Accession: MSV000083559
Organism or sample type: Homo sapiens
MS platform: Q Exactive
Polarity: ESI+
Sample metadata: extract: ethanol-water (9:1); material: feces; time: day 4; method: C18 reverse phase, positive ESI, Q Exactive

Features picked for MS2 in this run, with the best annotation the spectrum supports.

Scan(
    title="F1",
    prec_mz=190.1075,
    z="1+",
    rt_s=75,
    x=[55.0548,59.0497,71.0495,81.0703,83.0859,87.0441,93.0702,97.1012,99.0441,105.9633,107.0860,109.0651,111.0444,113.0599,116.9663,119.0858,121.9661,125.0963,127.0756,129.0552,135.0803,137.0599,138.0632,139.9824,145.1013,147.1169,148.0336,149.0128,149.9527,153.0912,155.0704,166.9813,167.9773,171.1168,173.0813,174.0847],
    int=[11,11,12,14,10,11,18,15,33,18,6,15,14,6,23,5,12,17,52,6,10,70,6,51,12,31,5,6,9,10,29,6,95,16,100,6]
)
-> C8H16NO4+; most likely C8H12O4 as [M+NH4]+. No structure assigned. Confidence 0.95.
Peak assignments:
  55.0548 = C4H7+
  59.0497 = C3H7O+
  71.0495 = C4H7O+
  81.0703 = C6H9+
  83.0859 = C6H11+
  87.0441 = C4H7O2+
  93.0702 = C7H9+ (loss of CH7NO4)
  97.1012 = C7H13+ (loss of CH3NO4)
  99.0441 = C5H7O2+ (loss of C3H9NO2)
  109.0651 = C7H9O+ (loss of CH7NO3)
  111.0444 = C6H7O2+ (loss of C2H9NO2)
  113.0599 = C6H9O2+ (loss of C2H7NO2)
  127.0756 = C7H11O2+ (loss of CH5NO2)
  129.0552 = C6H9O3+ (loss of C2H7NO)
  137.0599 = C8H9O2+ (loss of 2 H2O + NH3)
  155.0704 = C8H11O3+ (loss of H2O + NH3)
  173.0813 = C8H13O4+ (loss of NH3)

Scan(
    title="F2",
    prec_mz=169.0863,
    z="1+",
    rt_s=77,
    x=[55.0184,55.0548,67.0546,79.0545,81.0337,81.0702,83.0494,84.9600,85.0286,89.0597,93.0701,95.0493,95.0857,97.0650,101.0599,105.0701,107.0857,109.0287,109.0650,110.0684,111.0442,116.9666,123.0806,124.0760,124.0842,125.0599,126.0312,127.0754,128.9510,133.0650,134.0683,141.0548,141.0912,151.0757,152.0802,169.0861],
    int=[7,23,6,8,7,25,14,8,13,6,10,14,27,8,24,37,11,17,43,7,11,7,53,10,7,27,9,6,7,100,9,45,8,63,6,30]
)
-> Ion formula C9H13O3+; adduct and structure open. Confidence 1.00.
Peak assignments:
  55.0184 = C3H3O+
  55.0548 = C4H7+
  67.0546 = C5H7+
  79.0545 = C6H7+ (loss of C3H6O3)
  81.0337 = C5H5O+ (loss of C4H8O2)
  81.0702 = C6H9+ (loss of C3H4O3)
  83.0494 = C5H7O+ (loss of C4H6O2)
  85.0286 = C4H5O2+ (loss of C5H8O)
  89.0597 = C4H9O2+ (loss of C5H4O)
  93.0701 = C7H9+ (loss of C2H4O3)
  95.0493 = C6H7O+ (loss of C3H6O2)
  95.0857 = C7H11+ (loss of C2H2O3)
  97.0650 = C6H9O+ (loss of C3H4O2)
  101.0599 = C5H9O2+ (loss of C4H4O)
  105.0701 = C8H9+ (loss of CH2O2 + H2O)
  107.0857 = C8H11+ (loss of CH2O3)
  109.0287 = C6H5O2+ (loss of C3H8O)
  109.0650 = C7H9O+ (loss of C2H4O2)
  111.0442 = C6H7O2+ (loss of C3H6O)
  123.0806 = C8H11O+ (loss of CH2O2)
  125.0599 = C7H9O2+ (loss of C2H4O)
  127.0754 = C7H11O2+ (loss of C2H2O)
  133.0650 = C9H9O+ (loss of 2 H2O)
  141.0548 = C7H9O3+ (loss of C2H4)
  141.0912 = C8H13O2+ (loss of CO)
  151.0757 = C9H11O2+ (loss of H2O)
  169.0861 = precursor

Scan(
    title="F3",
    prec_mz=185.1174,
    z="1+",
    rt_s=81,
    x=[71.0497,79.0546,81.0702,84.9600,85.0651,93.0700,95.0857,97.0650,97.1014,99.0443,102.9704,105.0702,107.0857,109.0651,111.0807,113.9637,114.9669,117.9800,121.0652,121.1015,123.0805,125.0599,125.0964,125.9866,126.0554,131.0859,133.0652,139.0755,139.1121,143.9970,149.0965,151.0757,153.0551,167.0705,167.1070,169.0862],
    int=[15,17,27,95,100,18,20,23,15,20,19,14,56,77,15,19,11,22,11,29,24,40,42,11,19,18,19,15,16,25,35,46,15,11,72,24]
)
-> Ion formula C10H17O3+; adduct and structure open. Confidence 0.99.
Peak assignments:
  71.0497 = C4H7O+
  79.0546 = C6H7+
  81.0702 = C6H9+
  85.0651 = C5H9O+
  93.0700 = C7H9+ (loss of C3H8O3)
  95.0857 = C7H11+ (loss of C3H6O3)
  97.0650 = C6H9O+ (loss of C4H8O2)
  97.1014 = C7H13+ (loss of C3H4O3)
  99.0443 = C5H7O2+ (loss of C5H10O)
  105.0702 = C8H9+ (loss of C2H8O3)
  107.0857 = C8H11+ (loss of C2H6O3)
  109.0651 = C7H9O+ (loss of C3H8O2)
  111.0807 = C7H11O+ (loss of C3H6O2)
  121.0652 = C8H9O+ (loss of C2H8O2)
  121.1015 = C9H13+ (loss of CH2O2 + H2O)
  123.0805 = C8H11O+ (loss of C2H6O2)
  125.0599 = C7H9O2+ (loss of C3H8O)
  125.0964 = C8H13O+ (loss of C2H4O2)
  131.0859 = C10H11+ (loss of 3 H2O)
  133.0652 = C9H9O+ (loss of CH8O2)
  139.0755 = C8H11O2+ (loss of C2H6O)
  139.1121 = C9H15O+ (loss of CH2O2)
  149.0965 = C10H13O+ (loss of 2 H2O)
  151.0757 = C9H11O2+ (loss of CH6O)
  167.1070 = C10H15O2+ (loss of H2O)
  169.0862 = C9H13O3+ (loss of CH4)

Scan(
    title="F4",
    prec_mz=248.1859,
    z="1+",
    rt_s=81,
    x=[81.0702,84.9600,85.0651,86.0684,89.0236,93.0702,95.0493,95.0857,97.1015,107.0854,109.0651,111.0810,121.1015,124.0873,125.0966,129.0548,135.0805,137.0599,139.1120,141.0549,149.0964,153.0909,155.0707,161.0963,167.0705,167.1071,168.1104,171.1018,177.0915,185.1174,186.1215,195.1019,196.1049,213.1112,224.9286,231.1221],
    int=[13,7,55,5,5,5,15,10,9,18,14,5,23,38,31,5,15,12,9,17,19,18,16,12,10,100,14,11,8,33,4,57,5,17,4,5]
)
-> C12H26NO4+; most likely C12H22O4 as [M+NH4]+. No structure assigned. Confidence 0.93.
Peak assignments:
  81.0702 = C6H9+
  85.0651 = C5H9O+
  89.0236 = C3H5O3+
  93.0702 = C7H9+
  95.0493 = C6H7O+
  95.0857 = C7H11+
  97.1015 = C7H13+
  107.0854 = C8H11+
  109.0651 = C7H9O+
  111.0810 = C7H11O+
  121.1015 = C9H13+
  125.0966 = C8H13O+
  129.0548 = C6H9O3+
  135.0805 = C9H11O+
  139.1120 = C9H15O+
  149.0964 = C10H13O+ (loss of C2H13NO3)
  153.0909 = C9H13O2+ (loss of C3H13NO2)
  167.1071 = C10H15O2+ (loss of C2H11NO2)
  171.1018 = C9H15O3+ (loss of C3H11NO)
  185.1174 = C10H17O3+ (loss of C2H9NO)

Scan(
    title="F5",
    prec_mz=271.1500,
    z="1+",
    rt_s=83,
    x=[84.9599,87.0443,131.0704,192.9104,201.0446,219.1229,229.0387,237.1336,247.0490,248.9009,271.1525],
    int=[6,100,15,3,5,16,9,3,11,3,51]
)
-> Unassigned.

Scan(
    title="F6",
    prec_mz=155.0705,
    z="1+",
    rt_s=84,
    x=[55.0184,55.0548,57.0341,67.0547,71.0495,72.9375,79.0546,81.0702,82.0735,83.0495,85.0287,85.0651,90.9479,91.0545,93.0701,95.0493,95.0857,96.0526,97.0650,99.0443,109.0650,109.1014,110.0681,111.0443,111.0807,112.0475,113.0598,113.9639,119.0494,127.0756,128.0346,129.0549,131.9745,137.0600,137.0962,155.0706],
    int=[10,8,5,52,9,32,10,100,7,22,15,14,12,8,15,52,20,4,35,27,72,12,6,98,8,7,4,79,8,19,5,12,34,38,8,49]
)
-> Ion formula C8H11O3+; adduct and structure open. Confidence 1.00.
Peak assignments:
  55.0184 = C3H3O+
  55.0548 = C4H7+
  57.0341 = C3H5O+ (loss of C5H6O2)
  67.0547 = C5H7+ (loss of C3H4O3)
  71.0495 = C4H7O+ (loss of C4H4O2)
  79.0546 = C6H7+ (loss of C2H4O3)
  81.0702 = C6H9+ (loss of C2H2O3)
  83.0495 = C5H7O+ (loss of C3H4O2)
  85.0287 = C4H5O2+ (loss of C4H6O)
  85.0651 = C5H9O+ (loss of C3H2O2)
  91.0545 = C7H7+ (loss of CH2O2 + H2O)
  93.0701 = C7H9+ (loss of CH2O3)
  95.0493 = C6H7O+ (loss of C2H4O2)
  97.0650 = C6H9O+ (loss of C2H2O2)
  99.0443 = C5H7O2+ (loss of C3H4O)
  109.0650 = C7H9O+ (loss of CH2O2)
  111.0443 = C6H7O2+ (loss of C2H4O)
  111.0807 = C7H11O+ (loss of CO2)
  113.0598 = C6H9O2+ (loss of C2H2O)
  119.0494 = C8H7O+ (loss of 2 H2O)
  127.0756 = C7H11O2+ (loss of CO)
  129.0549 = C6H9O3+ (loss of C2H2)
  137.0600 = C8H9O2+ (loss of H2O)
  155.0706 = precursor

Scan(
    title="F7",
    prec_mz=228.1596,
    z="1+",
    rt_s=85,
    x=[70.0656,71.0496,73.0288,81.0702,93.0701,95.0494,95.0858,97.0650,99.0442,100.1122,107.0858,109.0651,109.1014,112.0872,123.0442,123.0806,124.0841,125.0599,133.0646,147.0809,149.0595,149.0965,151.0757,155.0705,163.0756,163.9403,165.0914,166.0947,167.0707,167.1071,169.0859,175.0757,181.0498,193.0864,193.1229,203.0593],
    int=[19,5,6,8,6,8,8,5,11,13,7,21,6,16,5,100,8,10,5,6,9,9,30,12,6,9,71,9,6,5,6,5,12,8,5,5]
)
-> C12H22NO3+; most likely C12H18O3 as [M+NH4]+. No structure assigned. Confidence 0.91.
Peak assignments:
  71.0496 = C4H7O+
  73.0288 = C3H5O2+
  81.0702 = C6H9+
  93.0701 = C7H9+
  95.0494 = C6H7O+
  95.0858 = C7H11+
  97.0650 = C6H9O+
  99.0442 = C5H7O2+
  107.0858 = C8H11+
  109.0651 = C7H9O+
  109.1014 = C8H13+
  123.0442 = C7H7O2+
  123.0806 = C8H11O+
  125.0599 = C7H9O2+
  133.0646 = C9H9O+ (loss of C3H13NO2)
  147.0809 = C10H11O+ (loss of C2H11NO2)
  149.0965 = C10H13O+ (loss of C2H9NO2)
  151.0757 = C9H11O2+ (loss of C3H11NO)
  155.0705 = C8H11O3+ (loss of C4H11N)
  165.0914 = C10H13O2+ (loss of C2H9NO)
  167.1071 = C10H15O2+ (loss of C2H7NO)
  169.0859 = C9H13O3+ (loss of C3H9N)
  193.1229 = C12H17O2+ (loss of H2O + NH3)

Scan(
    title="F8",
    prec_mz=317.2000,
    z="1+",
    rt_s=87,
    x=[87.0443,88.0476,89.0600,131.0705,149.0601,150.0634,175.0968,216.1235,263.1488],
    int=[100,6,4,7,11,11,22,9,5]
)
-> Unknown.

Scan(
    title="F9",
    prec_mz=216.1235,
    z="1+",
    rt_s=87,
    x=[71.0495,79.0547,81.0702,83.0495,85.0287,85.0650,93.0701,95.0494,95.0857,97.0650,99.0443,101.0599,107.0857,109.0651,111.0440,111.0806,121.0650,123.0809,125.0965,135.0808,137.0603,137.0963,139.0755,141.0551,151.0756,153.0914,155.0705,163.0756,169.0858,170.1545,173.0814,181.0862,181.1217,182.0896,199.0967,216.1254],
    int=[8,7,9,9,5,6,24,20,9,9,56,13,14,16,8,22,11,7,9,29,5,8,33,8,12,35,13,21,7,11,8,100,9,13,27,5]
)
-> C10H18NO4+; most likely C10H14O4 as [M+NH4]+. No structure assigned. Confidence 0.99.
Peak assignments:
  71.0495 = C4H7O+
  79.0547 = C6H7+
  81.0702 = C6H9+
  83.0495 = C5H7O+
  85.0287 = C4H5O2+
  85.0650 = C5H9O+
  93.0701 = C7H9+
  95.0494 = C6H7O+
  95.0857 = C7H11+
  97.0650 = C6H9O+
  99.0443 = C5H7O2+
  101.0599 = C5H9O2+
  107.0857 = C8H11+
  109.0651 = C7H9O+
  111.0440 = C6H7O2+
  111.0806 = C7H11O+
  121.0650 = C8H9O+ (loss of C2H9NO3)
  123.0809 = C8H11O+ (loss of C2H7NO3)
  125.0965 = C8H13O+ (loss of C2H5NO3)
  135.0808 = C9H11O+ (loss of CH7NO3)
  137.0603 = C8H9O2+ (loss of C2H9NO2)
  137.0963 = C9H13O+ (loss of CH5NO3)
  139.0755 = C8H11O2+ (loss of C2H7NO2)
  141.0551 = C7H9O3+ (loss of C3H9NO)
  151.0756 = C9H11O2+ (loss of CH7NO2)
  153.0914 = C9H13O2+ (loss of CH5NO2)
  155.0705 = C8H11O3+ (loss of C2H7NO)
  163.0756 = C10H11O2+ (loss of 2 H2O + NH3)
  169.0858 = C9H13O3+ (loss of CH5NO)
  173.0814 = C8H13O4+ (loss of C2H5N)
  181.0862 = C10H13O3+ (loss of H2O + NH3)
  199.0967 = C10H15O4+ (loss of NH3)
  216.1254 = precursor
Possible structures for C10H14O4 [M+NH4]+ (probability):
  1-(2-methyl-5-oxooxolan-2-yl)pentane-1,4-dione, CC(=O)CCC(=O)C1(C)CCC(=O)O1 0.23
  CC1C2OC3(C)CC(=O)C1CC3(O)O2 0.03
  something else 0.74

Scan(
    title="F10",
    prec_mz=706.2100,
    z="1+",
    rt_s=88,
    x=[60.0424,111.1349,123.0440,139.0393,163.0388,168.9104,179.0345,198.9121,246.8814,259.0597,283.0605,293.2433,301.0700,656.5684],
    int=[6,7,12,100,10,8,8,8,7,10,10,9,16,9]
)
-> Unknown.

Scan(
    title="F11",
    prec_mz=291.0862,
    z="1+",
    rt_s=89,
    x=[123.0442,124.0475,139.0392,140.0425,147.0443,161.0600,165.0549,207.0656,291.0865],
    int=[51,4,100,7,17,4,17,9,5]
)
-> [M+H]+ of epicatechin (C15H14O6); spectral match. Oc1cc(O)c2c(c1)OC(c1ccc(O)c(O)c1)C(O)C2 The spectrum does not separate it from 3`,4,4`,5,7-Pentahydroxyflavan (Oc1cc(O)c2c(c1)OC(c1ccc(O)c(O)c1)CC2O). (Phenylpropanoids and polyketides / Flavonoids).
Peak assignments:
  123.0442 = C7H7O2+
  139.0392 = C7H7O3+
  147.0443 = C9H7O2+
  161.0600 = C10H9O2+
  165.0549 = C9H9O3+
  207.0656 = C11H11O4+ (loss of C4H4O2)
  291.0865 = precursor

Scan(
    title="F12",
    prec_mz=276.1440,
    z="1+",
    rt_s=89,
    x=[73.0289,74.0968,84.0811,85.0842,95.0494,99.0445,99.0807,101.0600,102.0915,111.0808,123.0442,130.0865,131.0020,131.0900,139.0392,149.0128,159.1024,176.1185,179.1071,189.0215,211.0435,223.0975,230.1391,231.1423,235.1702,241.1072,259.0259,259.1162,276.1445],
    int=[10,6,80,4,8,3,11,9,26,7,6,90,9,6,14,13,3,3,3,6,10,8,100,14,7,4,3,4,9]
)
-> C12H22NO6+; most likely C12H21NO6 as [M+H]+. No structure assigned. Class: Carboxylic acids and derivatives. Confidence 0.85.
Peak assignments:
  73.0289 = C3H5O2+
  74.0968 = C4H12N+
  84.0811 = C5H10N+
  95.0494 = C6H7O+
  99.0807 = C6H11O+
  101.0600 = C5H9O2+
  102.0915 = C5H12NO+
  111.0808 = C7H11O+
  123.0442 = C7H7O2+
  130.0865 = C6H12NO2+
  139.0392 = C7H7O3+
  223.0975 = C12H15O4+ (loss of 2 H2O + NH3)
  230.1391 = C11H20NO4+ (loss of CH2O2)
  276.1445 = precursor

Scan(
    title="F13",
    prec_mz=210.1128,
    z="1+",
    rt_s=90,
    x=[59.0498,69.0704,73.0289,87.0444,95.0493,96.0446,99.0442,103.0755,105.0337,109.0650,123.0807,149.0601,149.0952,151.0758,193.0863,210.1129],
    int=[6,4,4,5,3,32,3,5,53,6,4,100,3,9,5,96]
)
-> Ion formula C11H16NO3+; adduct and structure open. Confidence 0.96.
Peak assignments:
  59.0498 = C3H7O+
  69.0704 = C5H9+
  87.0444 = C4H7O2+
  96.0446 = C5H6NO+
  103.0755 = C5H11O2+
  105.0337 = C7H5O+
  109.0650 = C7H9O+
  149.0601 = C9H9O2+ (loss of C2H7NO)
  151.0758 = C9H11O2+ (loss of C2H5NO)
  193.0863 = C11H13O3+ (loss of NH3)
  210.1129 = precursor
Possible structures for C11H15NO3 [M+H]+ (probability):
  N,N-bis(2-hydroxyethyl)benzamide, O=C(c1ccccc1)N(CCO)CCO 0.22
  something else 0.78

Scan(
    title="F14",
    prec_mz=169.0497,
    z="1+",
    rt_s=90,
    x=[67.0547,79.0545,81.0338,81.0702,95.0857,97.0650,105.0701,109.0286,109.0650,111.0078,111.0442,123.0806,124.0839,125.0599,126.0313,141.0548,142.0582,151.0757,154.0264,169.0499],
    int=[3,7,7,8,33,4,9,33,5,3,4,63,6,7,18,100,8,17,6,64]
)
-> C8H9O4+; most likely C8H8O4 as [M+H]+. No structure assigned. Confidence 0.96.
Peak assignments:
  79.0545 = C6H7+ (loss of C2H2O4)
  81.0338 = C5H5O+ (loss of C3H4O3)
  81.0702 = C6H9+ (loss of C2O4)
  109.0286 = C6H5O2+ (loss of C2H4O2)
  125.0599 = C7H9O2+ (loss of CO2)
  126.0313 = C6H6O3+•
  141.0548 = C7H9O3+ (loss of CO)
  169.0499 = precursor
Possible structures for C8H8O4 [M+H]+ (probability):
  2,6-Dimethoxyquinone, COC1=CC(=O)C=C(OC)C1=O 0.18
  2,5-Dimethoxy-1,4-benzoquinone, COC1=CC(=O)C(OC)=CC1=O 0.14
  4,5-dimethoxycyclohexa-3,5-diene-1,2-dione, COC1=CC(=O)C(=O)C=C1OC 0.05
  3,5-dimethoxycyclohexa-3,5-diene-1,2-dione, COC1=CC(=O)C(=O)C(OC)=C1 0.04
  something else 0.59

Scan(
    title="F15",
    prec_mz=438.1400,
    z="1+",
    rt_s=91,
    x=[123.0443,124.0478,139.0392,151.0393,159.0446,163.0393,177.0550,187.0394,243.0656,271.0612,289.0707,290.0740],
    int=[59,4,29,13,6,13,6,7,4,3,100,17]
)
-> C20H24NO10+; most likely C20H20O10 as [M+NH4]+. No structure assigned. Class: Flavonoids. Confidence 0.99.
Peak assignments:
  123.0443 = C7H7O2+
  139.0392 = C7H7O3+
  151.0393 = C8H7O3+
  159.0446 = C10H7O2+
  163.0393 = C9H7O3+
  177.0550 = C10H9O3+
  187.0394 = C11H7O3+
  243.0656 = C14H11O4+
  289.0707 = C15H13O6+

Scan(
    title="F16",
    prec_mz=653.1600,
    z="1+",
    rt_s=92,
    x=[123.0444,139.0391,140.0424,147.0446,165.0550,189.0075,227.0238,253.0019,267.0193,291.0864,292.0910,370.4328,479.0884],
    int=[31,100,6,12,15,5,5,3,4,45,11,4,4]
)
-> Unassigned.

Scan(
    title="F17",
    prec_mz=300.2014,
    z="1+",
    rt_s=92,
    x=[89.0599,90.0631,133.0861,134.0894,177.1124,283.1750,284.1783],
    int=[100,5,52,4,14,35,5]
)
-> Hexaethylene glycol, OCCOCCOCCOCCOCCOCCO; C12H26O7, [M+NH4]+. No standard was run. Class: Organooxygen compounds. Confidence 0.94.
Peak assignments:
  89.0599 = C4H9O2+
  133.0861 = C6H13O3+
  283.1750 = C12H27O7+ (loss of NH3)
Possible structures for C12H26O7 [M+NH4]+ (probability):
  Hexaethylene glycol, OCCOCCOCCOCCOCCOCCO 0.94
  something else 0.06

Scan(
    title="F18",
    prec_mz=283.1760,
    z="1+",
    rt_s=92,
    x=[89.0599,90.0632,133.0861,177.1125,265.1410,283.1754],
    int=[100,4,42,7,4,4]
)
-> [M+H]+ of Hexaethylene glycol (C12H26O7); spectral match. OCCOCCOCCOCCOCCOCCO Possibly an in-source product of F17.
Peak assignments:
  89.0599 = C4H9O2+
  133.0861 = C6H13O3+
  177.1125 = C8H17O4+
  283.1754 = precursor
